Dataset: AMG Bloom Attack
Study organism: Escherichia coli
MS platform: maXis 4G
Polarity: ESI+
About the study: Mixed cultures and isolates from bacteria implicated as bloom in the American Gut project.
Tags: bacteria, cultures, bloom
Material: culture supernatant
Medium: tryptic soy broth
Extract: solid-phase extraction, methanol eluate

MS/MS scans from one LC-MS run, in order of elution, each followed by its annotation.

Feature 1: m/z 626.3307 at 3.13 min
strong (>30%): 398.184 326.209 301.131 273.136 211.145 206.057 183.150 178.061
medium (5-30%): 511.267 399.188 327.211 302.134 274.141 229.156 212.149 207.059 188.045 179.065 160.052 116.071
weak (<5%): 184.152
Peaks explained: 398.184 C20H24N5O4+, 211.145 C11H19N2O2+, 178.061 C8H8N3O2+. Ion C31H44N7O7+, likely [M+H]+ of C31H43N7O7; structure open. Likely class: Carboxylic acids and derivatives. (p = 0.96)

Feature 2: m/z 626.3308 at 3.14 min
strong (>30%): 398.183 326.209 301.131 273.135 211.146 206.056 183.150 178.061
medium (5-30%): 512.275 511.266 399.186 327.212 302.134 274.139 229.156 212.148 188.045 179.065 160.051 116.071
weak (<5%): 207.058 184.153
Assigned ions: 398.183 C20H24N5O4+, 206.056 C9H8N3O3+, 183.150 C10H19N2O+, 178.061 C8H8N3O2+, 160.051 C8H6N3O+, 116.071 C5H10NO2+. Ion C31H44N7O7+, likely [M+H]+ of C31H43N7O7; structure open. Likely class: Carboxylic acids and derivatives. (p = 0.96)

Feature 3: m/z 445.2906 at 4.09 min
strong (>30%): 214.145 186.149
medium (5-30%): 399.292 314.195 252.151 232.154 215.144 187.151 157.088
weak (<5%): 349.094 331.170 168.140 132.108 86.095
Ion C22H41N2O7+, likely [M+H]+ of C22H40N2O7; structure open. Likely class: Peptidomimetics. (p = 0.94).
Candidates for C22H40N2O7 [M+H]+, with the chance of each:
Subenniatin A, CC(C)C(O)C(=O)N(C)C(C(=O)OC(C(=O)N(C)C(C(=O)O)C(C)C)C(C)C)C(C)C: 6%
CC(C)CC(O)C(=O)NC(C(=O)OC(C(=O)NC(CC(C)C)C(=O)O)C(C)C)C(C)C: 5%
something else: 89%

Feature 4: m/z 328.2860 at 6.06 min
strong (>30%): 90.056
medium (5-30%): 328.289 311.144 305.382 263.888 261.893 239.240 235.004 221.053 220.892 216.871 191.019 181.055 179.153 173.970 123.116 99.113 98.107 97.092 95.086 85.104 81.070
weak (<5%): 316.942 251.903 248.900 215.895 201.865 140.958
Fragment formulas: 123.116 C9H15+, 95.086 C7H11+, 90.056 C3H8NO2+, 81.070 C6H9+. Ion C19H38NO3+, likely [M+H]+ of C19H37NO3; structure open. Likely class: Carboxylic acids and derivatives. (p = 0.94).
Candidates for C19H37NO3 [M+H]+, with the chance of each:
Ala-C16:0, CCCCCCCCCCCCCCCC(=O)NC(C)C(=O)O: 21%
something else: 79%

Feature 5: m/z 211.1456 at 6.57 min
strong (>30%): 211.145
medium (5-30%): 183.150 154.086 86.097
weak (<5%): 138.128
Assigned ions: 183.150 C10H19N2O+, 154.086 C8H12NO2+, 138.128 C9H16N+, 86.097 C5H12N+. Ion C11H19N2O2+, likely [M+H]+ of C11H18N2O2; structure open. Likely class: Carboxylic acids and derivatives. (p = 0.90).
Candidates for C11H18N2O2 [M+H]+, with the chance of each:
Cyclo(proline-leucine), CC(C)CC1NC(=O)C2CCCN2C1=O: 43%
something else: 57%

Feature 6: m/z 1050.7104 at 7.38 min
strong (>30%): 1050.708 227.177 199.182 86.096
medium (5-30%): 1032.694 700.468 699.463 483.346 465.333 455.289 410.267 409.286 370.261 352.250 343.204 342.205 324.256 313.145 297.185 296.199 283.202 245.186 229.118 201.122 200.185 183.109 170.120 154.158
Fragments: 1032.694 C54H94N7O12+, 245.186 C12H25N2O3+, 201.122 C9H17N2O3+, 199.182 C11H23N2O+, 154.158 C10H20N+, 86.096 C5H12N+. Ion C54H96N7O13+, likely [M+H]+ of C54H95N7O13; structure open. Likely class: Peptidomimetics. (p = 0.93).
Candidates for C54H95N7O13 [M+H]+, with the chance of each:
CC(C)CCCCCCCCCC1CC(=O)NC(CCC(=O)O)C(=O)NC(CC(C)C)C(=O)NC(CC(C)C)C(=O)NC(CC(C)C)C(=O)NC(CC(=O)O)C(=O)NC(CC(C)C)C(=O)NC(CC(C)C)C(=O)O1 (in silico): 19%
[Ile4,7]Surfactin, CCCCCCCCCCCCC1CC(=O)NC(CCC(=O)O)C(=O)NC(CC(C)C)C(=O)NC(CC(C)C)C(=O)NC(C(C)CC)C(=O)NC(CC(=O)O)C(=O)NC(CC(C)C)C(=O)NC(C(C)CC)C(=O)O1: 3%
something else: 78%

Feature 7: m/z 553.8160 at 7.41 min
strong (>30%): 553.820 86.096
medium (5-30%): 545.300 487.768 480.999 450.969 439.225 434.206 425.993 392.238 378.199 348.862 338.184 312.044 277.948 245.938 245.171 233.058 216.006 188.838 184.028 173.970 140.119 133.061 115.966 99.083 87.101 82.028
No confident match or formula.

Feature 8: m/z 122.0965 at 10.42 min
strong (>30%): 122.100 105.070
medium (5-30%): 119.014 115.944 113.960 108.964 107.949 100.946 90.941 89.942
The ion is C8H12N+. (p = 1.00)

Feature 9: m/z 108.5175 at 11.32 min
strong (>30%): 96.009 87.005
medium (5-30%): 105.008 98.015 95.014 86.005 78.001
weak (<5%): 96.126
No annotation.

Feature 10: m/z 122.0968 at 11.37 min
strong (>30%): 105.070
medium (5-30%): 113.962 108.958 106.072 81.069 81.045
Peaks explained: 105.070 C8H9+, 81.069 C6H9+. The ion is C8H12N+. (p = 0.92)

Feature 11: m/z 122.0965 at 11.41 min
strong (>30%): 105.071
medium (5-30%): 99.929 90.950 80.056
The ion is C8H12N+. (p = 1.00)
